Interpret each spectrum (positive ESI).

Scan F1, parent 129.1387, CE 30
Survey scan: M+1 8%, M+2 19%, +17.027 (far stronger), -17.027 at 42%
112.112 100 C7H14N+
129.139 56 C7H17N2+ (precursor)
84.081 31 C5H10N+
57.045 13 C2H5N2+
111.092 11
58.065 11 C3H8N+
61.011 9
72.081 8 C4H10N+
83.060 3
Result: The ion is C7H17N2+. Likely class: Organonitrogen compounds. Possibly formed in the source. Observed at 6.5 min.

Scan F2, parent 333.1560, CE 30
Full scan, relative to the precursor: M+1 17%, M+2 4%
333.156 100 C16H21N4O4+ (precursor)
160.076 51 C10H10NO+
130.050 33 C5H8NO3+
316.129 25 C16H18N3O4+
205.097 19 C11H13N2O2+
84.045 11 C4H6NO+
187.087 9 C11H11N2O+
243.113 7 C14H15N2O2+
147.077 6 C5H11N2O3+
271.108 5 C15H15N2O3+
Result: Ion C16H21N4O4+, likely [M+H]+ of C16H20N4O4; structure open. Likely class: Carboxylic acids and derivatives. Observed at 6.5 min.

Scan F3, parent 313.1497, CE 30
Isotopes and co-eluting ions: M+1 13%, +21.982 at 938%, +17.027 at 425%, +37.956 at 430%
151.097 100 C6H15O4+
89.060 76 C4H9O2+
133.086 8 C6H13O3+
107.070 5 C4H11O3+
85.028 4
Result: Ion C12H25O9+, likely [M+H]+ of C12H24O9; structure open. Observed at 6.5 min.
Chance of each structure for C12H24O9 [M+H]+: 0.20 OCCOCCOCCOC1OC(CO)C(O)C(O)C1O (in silico); 0.80 other

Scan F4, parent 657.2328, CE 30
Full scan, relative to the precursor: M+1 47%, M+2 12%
613.243 100 C32H38KN4O6+
351.111 10 C18H20KN2O3+
473.171 8 C27H25N2O6+
490.174 6 C25H29KN3O5+
Result: Ion C33H38KN4O8+, likely [M+K]+ of C33H38N4O8; structure open. Likely class: Tetrapyrroles and derivatives. Another ion of the same compound would help confirm this. Observed at 6.4 min.

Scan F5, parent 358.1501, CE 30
151.097 100 C6H15O4+
89.060 23 C4H9O2+
207.065 13 C11H11O4+
161.096 11 C11H13O+
99.044 7 C5H7O2+
179.107 4 C11H15O2+
133.086 4 C6H13O3+
175.039 4
163.112 2
133.101 2
Result: Ion C16H24NO8+, likely [M+NH4]+ of C16H20O8; structure open. Observed at 6.5 min.

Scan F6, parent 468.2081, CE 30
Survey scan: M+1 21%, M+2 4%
127.039 100 C6H7O3+
109.028 48 C6H5O2+
231.050 28 C9H11O7+
213.039 22 C9H9O6+
317.051 18
81.034 17 C5H5O+
97.029 15 C5H5O2+
69.034 15 C4H5O+
105.018 13 C3H5O4+
335.061 11
Result: Ion C19H34NO12+, likely [M+NH4]+ of C19H30O12; structure open. Observed at 6.6 min.

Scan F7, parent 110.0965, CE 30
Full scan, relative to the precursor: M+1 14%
110.097 100 C7H12N+ (precursor)
93.070 13 C7H9+
69.070 13 C5H9+
55.055 5 C4H7+
83.086 5 C6H11+
91.054 5
67.054 5 C5H7+
82.065 2 C5H8N+
54.034 2 C3H4N+
Result: The ion is C7H12N+. Likely class: Organonitrogen compounds. Observed at 6.6 min.

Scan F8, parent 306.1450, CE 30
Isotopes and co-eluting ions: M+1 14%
160.076 100 C10H10NO+
147.076 18 C5H11N2O3+
130.050 10 C5H8NO3+
Result: Ion C15H20N3O4+, likely [M+H]+ of C15H19N3O4; structure open. Likely class: Carboxylic acids and derivatives. Observed at 6.6 min.
Chance of each structure for C15H19N3O4 [M+H]+: 0.10 NC(=O)CCC(NCCc1c[nH]c2ccc(O)cc12)C(=O)O; 0.07 NC(CCC(=O)NCCc1c[nH]c2ccc(O)cc12)C(=O)O; 0.83 other

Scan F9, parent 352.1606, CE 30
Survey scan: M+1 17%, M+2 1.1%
105.018 100 C3H5O4+
127.039 97 C6H7O3+
69.070 90 C5H9+
145.050 74 C6H9O4+
85.028 68 C4H5O2+
97.029 47 C5H5O2+
231.050 38
249.061 21 C9H13O8+
87.008 19 C3H3O3+
109.028 18 C6H5O2+
Result: Ion C14H26NO9+, likely [M+NH4]+ of C14H22O9; structure open. Observed at 6.4 min.
Chance of each structure for C14H22O9 [M+NH4]+: 0.10 CC(C)=CCOC1OC(COC(=O)CC(=O)O)C(O)C(O)C1O (in silico); 0.04 C=CC(C)(C)OC1OC(COC(=O)CC(=O)O)C(O)C(O)C1O (in silico); 0.86 other

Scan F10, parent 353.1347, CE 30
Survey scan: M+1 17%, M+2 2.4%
207.065 100 C11H11O4+
175.039 36 C10H7O3+
147.044 8 C9H7O2+
129.066 7 C5H9N2O2+
119.049 5 C8H7O+
147.077 4 C5H11N2O3+
130.050 3
Result: Ion C16H21N2O7+, likely [M+H]+ of C16H20N2O7; structure open. Likely class: Carboxylic acids and derivatives. Observed at 6.6 min.
Chance of each structure for C16H20N2O7 [M+H]+: 0.22 COc1cc(C=CC(=O)NC(CCC(N)=O)C(=O)O)cc(OC)c1O (in silico); 0.78 other

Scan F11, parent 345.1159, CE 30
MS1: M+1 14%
345.116 100 C13H22NaO9+ (precursor)
301.126 13 C12H22NaO7+
259.115 3 C10H20NaO6+
271.042 1 C9H12NaO8+
183.085 1
206.125 1
149.059 1 C9H9O2+
227.054 1 C8H12NaO6+
198.113 1
Result: Ion C13H22NaO9+, likely [M+Na]+ of C13H22O9; structure open. Observed at 6.4 min.
Chance of each structure for C13H22O9 [M+Na]+: 0.16 CCCCOC1OC(COC(=O)CC(=O)O)C(O)C(O)C1O (in silico); 0.04 CC(C)COC1OC(COC(=O)CC(=O)O)C(O)C(O)C1O (in silico); 0.03 CCC(C)OC1OC(COC(=O)CC(=O)O)C(O)C(O)C1O (in silico); 0.77 other

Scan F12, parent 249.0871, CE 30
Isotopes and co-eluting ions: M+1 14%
249.087 100 C12H13N2O4+ (precursor)
162.055 37 C9H8NO2+
175.087 14 C10H11N2O+
134.060 13 C8H8NO+
221.092 10 C11H13N2O3+
203.081 9 C11H11N2O2+
146.060 8 C9H8NO+
88.039 6 C3H6NO2+
216.238 6
185.071 5 C11H9N2O+
Result: Ion C12H13N2O4+, likely [M+H]+ of C12H12N2O4; structure open. Observed at 6.5 min.
Chance of each structure for C12H12N2O4 [M+H]+: 0.43 2-formamido-3-(5-hydroxy-1H-indol-3-yl)propanoic acid, O=CNC(Cc1c[nH]c2ccc(O)cc12)C(=O)O; 0.57 other

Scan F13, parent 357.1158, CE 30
357.116 100 C14H22NaO9+ (precursor)
313.126 20 C13H22NaO7+
289.054 8 C9H14NaO9+
271.115 4 C11H20NaO6+
195.123 4 C8H19O5+
287.038 4 C9H12NaO9+
245.063 3 C8H14NaO7+
133.086 2 C6H13O3+
89.060 1 C4H9O2+
151.078 1
Result: Ion C14H22NaO9+, likely [M+Na]+ of C14H22O9; structure open. Observed at 6.4 min.
Chance of each structure for C14H22O9 [M+Na]+: 0.07 C=CC(C)(C)OC1OC(COC(=O)CC(=O)O)C(O)C(O)C1O (in silico); 0.05 CC(C)=CCOC1OC(COC(=O)CC(=O)O)C(O)C(O)C1O (in silico); 0.88 other

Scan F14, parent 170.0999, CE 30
170.100 100 C9H16NS+ (precursor)
153.073 7 C9H13S+
136.112 6 C9H14N+
125.096 6
97.101 5 C7H13+
87.026 5 C4H7S+
107.086 5 C8H11+
119.086 4 C9H11+
83.085 3 C6H11+
134.097 3 C9H12N+
Result: The ion is C9H16NS+. Possibly formed in the source. Observed at 6.6 min.

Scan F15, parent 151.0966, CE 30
89.060 100 C4H9O2+
107.070 3
151.098 2 C6H15O4+ (precursor)
Result: The ion is C6H15O4+. Likely class: Organooxygen compounds. Observed at 6.5 min.

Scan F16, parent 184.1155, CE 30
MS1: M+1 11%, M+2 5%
134.096 100 C9H12N+
184.116 73 C10H18NS+ (precursor)
61.011 62 C2H5S+
136.112 55 C9H14N+
95.086 15 C7H11+
108.081 9 C7H10N+
119.086 8 C9H11+
93.070 7 C7H9+
91.054 6 C7H7+
94.065 4
Result: The ion is C10H18NS+. Observed at 6.6 min.

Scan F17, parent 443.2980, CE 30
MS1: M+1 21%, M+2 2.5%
443.298 100 C20H39N6O5+ (precursor)
86.096 38 C5H12N+
175.119 20 C6H15N4O2+
271.177 12 C12H23N4O3+
128.107 8 C7H14NO+
156.114 7 C7H14N3O+
158.092 6 C6H12N3O2+
70.065 3 C4H8N+
116.071 3 C5H10NO2+
115.087 2 C5H11N2O+
Result: Ion C20H39N6O5+, likely [M+H]+ of C20H38N6O5; structure open. Observed at 6.6 min.
Chance of each structure for C20H38N6O5 [M+H]+: 0.30 Leupeptin acid, CC(=O)NC(CC(C)C)C(=O)NC(CC(C)C)C(=O)NC(CCCN=C(N)N)C(=O)O; 0.70 other

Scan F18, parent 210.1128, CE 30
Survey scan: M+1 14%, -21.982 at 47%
121.065 100 C8H9O+
210.112 12 C11H16NO3+ (precursor)
141.001 4
164.107 2
Result: The ion is C11H16NO3+. Observed at 6.5 min.

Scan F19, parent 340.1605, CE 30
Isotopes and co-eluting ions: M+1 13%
105.018 100 C3H5O4+
85.028 94 C4H5O2+
127.039 93 C6H7O3+
145.050 48 C6H9O4+
231.050 31
97.029 28 C5H5O2+
87.008 25 C3H3O3+
109.028 25 C6H5O2+
69.034 16 C4H5O+
159.029 16 C6H7O5+
Result: Ion C13H26NO9+, likely [M+NH4]+ of C13H22O9; structure open. Observed at 6.4 min.
Chance of each structure for C13H22O9 [M+NH4]+: 0.11 CCCCOC1OC(COC(=O)CC(=O)O)C(O)C(O)C1O (in silico); 0.03 CC(C)COC1OC(COC(=O)CC(=O)O)C(O)C(O)C1O (in silico); 0.86 other

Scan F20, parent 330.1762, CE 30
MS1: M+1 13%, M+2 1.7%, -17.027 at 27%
151.097 100 C6H15O4+
89.060 38 C4H9O2+
150.055 8 C8H8NO2+
168.066 6 C8H10NO3+
133.086 6 C6H13O3+
85.029 3
107.070 2
Result: The ion is C12H28NO9+. Likely class: Organooxygen compounds. Observed at 6.5 min.

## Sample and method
Organism: Arabidopsis thaliana
Mass spectrometer: Thermo Q Exactive HF hybrid Orbitrap
Material: plant tissue
Method: HILIC amide, positive mode
Title: Arabidopsis Nit1 knockout metabolomics
Repository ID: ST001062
